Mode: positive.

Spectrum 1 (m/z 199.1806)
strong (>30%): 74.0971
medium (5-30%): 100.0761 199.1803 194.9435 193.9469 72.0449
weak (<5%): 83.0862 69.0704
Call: Ion C11H23N2O+, likely [M+H]+ of C11H22N2O; structure open. Class: Organic carbonic acids and derivatives. Observed at 2.0 min.
Fragment ions: 199.1803: C11H23N2O+ precursor; 100.0761: C5H10NO+; 83.0862: C6H11+; 74.0971: C4H12N+; 72.0449: C3H6NO+
Possible structures for C11H22N2O [M+H]+ (probability): 3-cyclohexyl-1,1-diethylurea, CCN(CC)C(=O)NC1CCCCC1 0.20; not listed 0.80

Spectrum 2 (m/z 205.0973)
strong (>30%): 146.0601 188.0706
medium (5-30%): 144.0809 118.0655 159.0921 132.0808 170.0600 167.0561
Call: Tryptophan, C11H12N2O2, [M+H]+, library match (level 2). SMILES c1[nH]c2ccccc2c1CC(N)C(=O)O Could also be O=C(O)CNCc1c[nH]c2ccccc12. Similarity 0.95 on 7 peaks. Observed at 2.2 min.
Fragment ions: 188.0706: C11H10NO2+; 170.0600: C11H8NO+; 159.0921: C10H11N2+; 146.0601: C9H8NO+; 144.0809: C10H10N+; 132.0808: C9H10N+; 118.0655: C8H8N+

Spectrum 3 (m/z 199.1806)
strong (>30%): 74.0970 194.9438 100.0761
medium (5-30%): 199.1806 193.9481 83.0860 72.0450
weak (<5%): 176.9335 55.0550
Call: Ion C11H23N2O+, likely [M+H]+ of C11H22N2O; structure open. Observed at 2.3 min.
Fragment ions: 199.1806: C11H23N2O+ precursor; 100.0761: C5H10NO+; 83.0860: C6H11+; 74.0970: C4H12N+; 72.0450: C3H6NO+
Possible structures for C11H22N2O [M+H]+ (probability): 3-cyclohexyl-1,1-diethylurea, CCN(CC)C(=O)NC1CCCCC1 0.20; not listed 0.80

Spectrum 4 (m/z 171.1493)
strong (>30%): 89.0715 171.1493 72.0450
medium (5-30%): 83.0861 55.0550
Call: Ion C9H19N2O+, likely [M+H]+ of C9H18N2O; structure open. Observed at 2.1 min.
Fragment ions: 171.1493: C9H19N2O+ precursor; 89.0715: C3H9N2O+; 83.0861: C6H11+; 72.0450: C3H6NO+; 55.0550: C4H7+
Possible structures for C9H18N2O [M+H]+ (probability): 3-Cyclohexyl-1,1-dimethylurea, CN(C)C(=O)NC1CCCCC1 0.28; not listed 0.72

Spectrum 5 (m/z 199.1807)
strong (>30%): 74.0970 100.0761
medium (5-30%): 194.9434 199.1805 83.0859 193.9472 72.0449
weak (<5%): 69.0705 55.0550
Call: Ion C11H23N2O+, likely [M+H]+ of C11H22N2O; structure open. Observed at 2.1 min.
Fragment ions: 199.1805: C11H23N2O+ precursor; 100.0761: C5H10NO+; 83.0859: C6H11+; 74.0970: C4H12N+; 72.0449: C3H6NO+
Possible structures for C11H22N2O [M+H]+ (probability): 3-cyclohexyl-1,1-diethylurea, CCN(CC)C(=O)NC1CCCCC1 0.20; not listed 0.80

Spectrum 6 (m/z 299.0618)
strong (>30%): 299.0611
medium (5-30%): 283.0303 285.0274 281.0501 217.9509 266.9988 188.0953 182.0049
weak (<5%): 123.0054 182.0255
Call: Unassigned. Observed at 2.2 min.

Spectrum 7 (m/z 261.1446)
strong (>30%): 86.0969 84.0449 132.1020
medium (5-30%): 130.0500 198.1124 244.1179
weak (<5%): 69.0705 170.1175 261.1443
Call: Level 2: gamma-Glutamylleucine | C11H20N2O5 | [M+H]+ | CC(C)CC(NC(=O)CCC(N)C(=O)O)C(=O)O Regioisomers cannot be ruled out by MS2. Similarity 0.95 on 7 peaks. Observed at 2.2 min.
Fragment ions: 261.1443: C11H21N2O5+ precursor; 244.1179: C11H18NO5+; 198.1124: C10H16NO3+; 170.1175: C9H16NO2+; 132.1020: C6H14NO2+; 130.0500: C5H8NO3+; 86.0969: C5H12N+; 84.0449: C4H6NO+

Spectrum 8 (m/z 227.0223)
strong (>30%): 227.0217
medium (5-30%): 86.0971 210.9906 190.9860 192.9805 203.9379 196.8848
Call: No annotation. Observed at 2.1 min.

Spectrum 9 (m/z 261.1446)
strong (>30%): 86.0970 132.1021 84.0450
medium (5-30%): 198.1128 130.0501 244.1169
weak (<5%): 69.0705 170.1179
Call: Putatively gamma-Glutamylleucine (C11H20N2O5, [M+H]+): CC(C)CC(NC(=O)CCC(N)C(=O)O)C(=O)O Regioisomers cannot be ruled out by MS2. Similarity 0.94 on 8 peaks. Observed at 2.3 min.
Fragment ions: 198.1128: C10H16NO3+; 170.1179: C9H16NO2+; 132.1021: C6H14NO2+; 130.0501: C5H8NO3+; 86.0970: C5H12N+; 84.0450: C4H6NO+

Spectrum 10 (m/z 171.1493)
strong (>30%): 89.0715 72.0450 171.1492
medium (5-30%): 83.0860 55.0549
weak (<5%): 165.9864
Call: Ion C9H19N2O+, likely [M+H]+ of C9H18N2O; structure open. Observed at 2.4 min.
Fragment ions: 171.1492: C9H19N2O+ precursor; 89.0715: C3H9N2O+; 83.0860: C6H11+; 72.0450: C3H6NO+; 55.0549: C4H7+
Possible structures for C9H18N2O [M+H]+ (probability): 3-Cyclohexyl-1,1-dimethylurea, CN(C)C(=O)NC1CCCCC1 0.28; not listed 0.72

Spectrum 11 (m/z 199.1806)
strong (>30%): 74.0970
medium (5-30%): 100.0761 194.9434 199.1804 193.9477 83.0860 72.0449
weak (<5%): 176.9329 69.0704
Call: Ion C11H23N2O+, likely [M+H]+ of C11H22N2O; structure open. Class: Organic carbonic acids and derivatives. Observed at 2.2 min.
Fragment ions: 199.1804: C11H23N2O+ precursor; 100.0761: C5H10NO+; 83.0860: C6H11+; 74.0970: C4H12N+; 72.0449: C3H6NO+
Possible structures for C11H22N2O [M+H]+ (probability): 3-cyclohexyl-1,1-diethylurea, CCN(CC)C(=O)NC1CCCCC1 0.20; not listed 0.80

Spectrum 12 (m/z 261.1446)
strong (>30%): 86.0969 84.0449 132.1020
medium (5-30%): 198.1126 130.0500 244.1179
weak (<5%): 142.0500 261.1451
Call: [M+H]+ of gamma-Glutamylleucine (C11H20N2O5); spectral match. CC(C)CC(NC(=O)CCC(N)C(=O)O)C(=O)O No standard was run, so an isomer is possible. Observed at 2.4 min.
Fragment ions: 261.1451: C11H21N2O5+ precursor; 244.1179: C11H18NO5+; 198.1126: C10H16NO3+; 142.0500: C6H8NO3+; 132.1020: C6H14NO2+; 130.0500: C5H8NO3+; 86.0969: C5H12N+; 84.0449: C4H6NO+

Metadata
Organism: Chlorogloeopsis fritschii PCC 6912
MS platform: Q Exactive HF
Extract: 80% methanol
Material: cell pellet
Setting: shaking flask culture
Title: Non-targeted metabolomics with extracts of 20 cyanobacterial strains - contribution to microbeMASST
